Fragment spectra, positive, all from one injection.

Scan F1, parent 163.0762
163.075 | 100 "C10H11O2+ precursor"; 105.034 | 38 "C7H5O+ (C3H6O lost)"; 106.037 | 3
What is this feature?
Ion formula C10H11O2+; adduct and structure open. Possibly formed in the source. RT 4.0 min.

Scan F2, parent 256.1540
163.075 | 100 "C10H11O2+ (C3H11NO2 lost)"; 239.126 | 28 "C13H19O4+ (NH3 lost)"; 164.082 | 20; 105.035 | 16 "C7H5O+ (C6H17NO3 lost)"; 215.025 | 6
Best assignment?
Ion C13H22NO4+, likely [M+NH4]+ of C13H18O4; structure open. RT 4.1 min.

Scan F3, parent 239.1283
163.076 | 100 "C10H11O2+ (C3H8O2 lost)"; 105.033 | 18 "C7H5O+ (C6H14O3 lost)"; 106.041 | 18; 175.148 | 12; 159.119 | 11; 223.158 | 11; 97.097 | 10; 164.062 | 10; 138.119 | 10; 221.127 | 8; 164.080 | 7; 229.056 | 6; 117.090 | 6 "C6H13O2+ (C7H6O2 lost)"
What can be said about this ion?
Ion C13H19O4+, likely [M+H]+ of C13H18O4; structure open. RT 5.2 min.
Ranked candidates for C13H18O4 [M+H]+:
- 1-(2-hydroxypropoxy)propan-2-yl benzoate, CC(O)COCC(C)OC(=O)c1ccccc1 0.30
- 3-(3-hydroxypropoxy)propyl benzoate, O=C(OCCCOCCCO)c1ccccc1 0.12
- 2-(2-hydroxypropoxy)propyl benzoate, CC(O)COC(C)COC(=O)c1ccccc1 0.06
- 1-(1-hydroxypropan-2-yloxy)propan-2-yl benzoate, CC(CO)OCC(C)OC(=O)c1ccccc1 0.06
- 2-(1-hydroxypropan-2-yloxy)propyl benzoate, CC(CO)OC(C)COC(=O)c1ccccc1 0.03
- none of these 0.43

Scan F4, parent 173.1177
109.103 | 100 "C8H13+ (CH2O2 + H2O lost)"; 173.116 | 98 "C9H17O3+ precursor"; 155.108 | 41 "C9H15O2+ (H2O lost)"; 110.108 | 31; 111.077 | 25; 111.044 | 21 "C6H7O2+ (C3H10O lost)"; 150.008 | 17; 159.125 | 14; 91.052 | 5
What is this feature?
Ion formula C9H17O3+; adduct and structure open. RT 5.2 min.

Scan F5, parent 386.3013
369.275 | 100 "C20H37N2O4+ (NH3 lost)"; 159.078 | 42 "C6H11N2O3+"; 370.287 | 21; 370.261 | 11; 211.199 | 10; 95.087 | 8 "C7H11+"; 114.045 | 6; 176.107 | 6 "C11H14NO+"; 261.219 | 5; 371.245 | 5; 386.305 | 5 "C20H40N3O4+ precursor"; 115.086 | 5 "C5H11N2O+"; 113.071 | 4 "C5H9N2O+"; 149.070 | 4 "C8H9N2O+"; 205.093 | 4; 245.139 | 4
What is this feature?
Tentative composition C20H40N3O4+. RT 5.5 min.

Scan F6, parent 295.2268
277.217 | 100 "C18H29O2+ (H2O lost)"; 179.142 | 57 "C12H19O+ (C6H12O2 lost)"; 278.215 | 17; 135.114 | 11; 235.166 | 11; 161.133 | 8 "C12H17+ (C6H14O3 lost)"; 99.080 | 7 "C6H11O+ (C12H20O2 lost)"; 121.101 | 7 "C9H13+ (C9H18O3 lost)"; 127.114 | 7; 259.210 | 7; 93.071 | 6 "C7H9+"; 95.086 | 6 "C7H11+"; 180.148 | 5; 163.106 | 5; 221.154 | 4 "C14H21O2+ (C4H10O lost)"; 166.135 | 4
Identity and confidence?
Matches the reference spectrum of FA 18:3;O: C18H30O3, ion [M+H]+. RT 6.1 min.

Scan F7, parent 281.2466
263.239 | 100 "C18H31O+ (H2O lost)"; 245.229 | 49 "C18H29+ (2 H2O lost)"; 281.245 | 27 "C18H33O2+ precursor"; 97.102 | 24 "C7H13+ (C11H20O2 lost)"; 179.142 | 21 "C12H19O+ (C6H14O lost)"; 264.242 | 21; 111.119 | 17; 165.125 | 13; 125.132 | 12 "C9H17+ (C9H16O2 lost)"; 83.088 | 10; 161.130 | 10; 246.233 | 9; 139.147 | 9 "C10H19+ (C8H14O2 lost)"; 147.121 | 8; 179.176 | 8; 167.142 | 8 "C11H19O+ (C7H14O lost)"; 139.115 | 8; 169.125 | 8; 163.148 | 7 "C12H19+ (C6H14O2 lost)"; 95.089 | 7; 133.104 | 7; 185.153 | 7 "C11H21O2+ (C7H12 lost)"; 109.101 | 7 "C8H13+ (C10H20O2 lost)"; 207.181 | 7; 149.127 | 6; 85.102 | 6 "C6H13+ (C12H20O2 lost)"; 245.173 | 6; 123.114 | 5
Best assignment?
Ion formula C18H33O2+; adduct and structure open. RT 6.1 min.

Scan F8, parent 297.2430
279.232 | 100 "C18H31O2+ (H2O lost)"; 169.123 | 40 "C10H17O2+ (C8H16O lost)"; 297.240 | 19 "C18H33O3+ precursor"; 280.237 | 13; 95.085 | 9 "C7H11+"; 183.143 | 7; 261.222 | 6 "C18H29O+ (2 H2O lost)"; 109.101 | 6 "C8H13+ (C10H20O3 lost)"; 123.121 | 6; 81.073 | 5; 137.132 | 5 "C10H17+ (C8H16O3 lost)"
Annotation?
Ion formula C18H33O3+; adduct and structure open. RT 6.4 min.

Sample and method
Source: Homo sapiens
Instrument: maXis
Material: skin swab
Method: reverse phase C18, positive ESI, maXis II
Treatment: decomposition of donor body outdoors
Clinical group: deceased
Extract: 80% methanol
Project: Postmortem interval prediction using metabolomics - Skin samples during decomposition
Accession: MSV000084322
